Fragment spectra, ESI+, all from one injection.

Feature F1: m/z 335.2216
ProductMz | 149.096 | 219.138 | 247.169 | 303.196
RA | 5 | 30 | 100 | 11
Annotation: Composition C20H31O4+; not identified further. tR 638 s.
Peak assignments: 303.196 C19H27O3+ (CH4O lost) | 247.169 C16H23O2+ (C4H8O2 lost) | 219.138 C14H19O2+ (C6H12O2 lost) | 149.096 C10H13O+ (C10H18O3 lost)

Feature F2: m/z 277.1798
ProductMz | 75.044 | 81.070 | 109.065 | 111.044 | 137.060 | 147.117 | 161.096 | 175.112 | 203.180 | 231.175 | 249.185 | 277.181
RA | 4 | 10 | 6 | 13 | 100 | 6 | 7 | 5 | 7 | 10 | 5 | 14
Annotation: Composition C17H25O3+; not identified further. tR 636 s.
Peak assignments: 277.181 C17H25O3+ (precursor) | 249.185 C16H25O2+ (CO lost) | 231.175 C16H23O+ (CH2O2 lost) | 203.180 C15H23+ (C2H2O3 lost) | 175.112 C12H15O+ (C5H10O2 lost) | 161.096 C11H13O+ (C6H12O2 lost) | 147.117 C11H15+ (C6H10O3 lost) | 137.060 C8H9O2+ (C9H16O lost) | 111.044 C6H7O2+ (C11H18O lost) | 109.065 C7H9O+ (C10H16O2 lost) | 81.070 C6H9+ (C11H16O3 lost) | 75.044 C3H7O2+

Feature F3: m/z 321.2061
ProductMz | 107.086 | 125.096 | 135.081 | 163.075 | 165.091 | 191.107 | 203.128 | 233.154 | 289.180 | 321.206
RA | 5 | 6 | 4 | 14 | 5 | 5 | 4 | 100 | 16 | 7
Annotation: Composition C19H29O4+; not identified further. tR 635 s.
Peak assignments: 321.206 C19H29O4+ (precursor) | 289.180 C18H25O3+ (CH4O lost) | 233.154 C15H21O2+ (C4H8O2 lost) | 203.128 C10H19O4+ (C9H10 lost) | 191.107 C12H15O2+ (C7H14O2 lost) | 165.091 C10H13O2+ (C9H16O2 lost) | 163.075 C10H11O2+ (C9H18O2 lost) | 135.081 C9H11O+ (C10H18O3 lost) | 125.096 C8H13O+ (C11H16O3 lost) | 107.086 C8H11+

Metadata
Source given for the study: Ocean Environmental Samples
Acquired on: Q Exactive
Sample metadata: method: Q Exactive LC-MS
Dataset: 220420 PlumesBlooms EnvMetabOrbi
MassIVE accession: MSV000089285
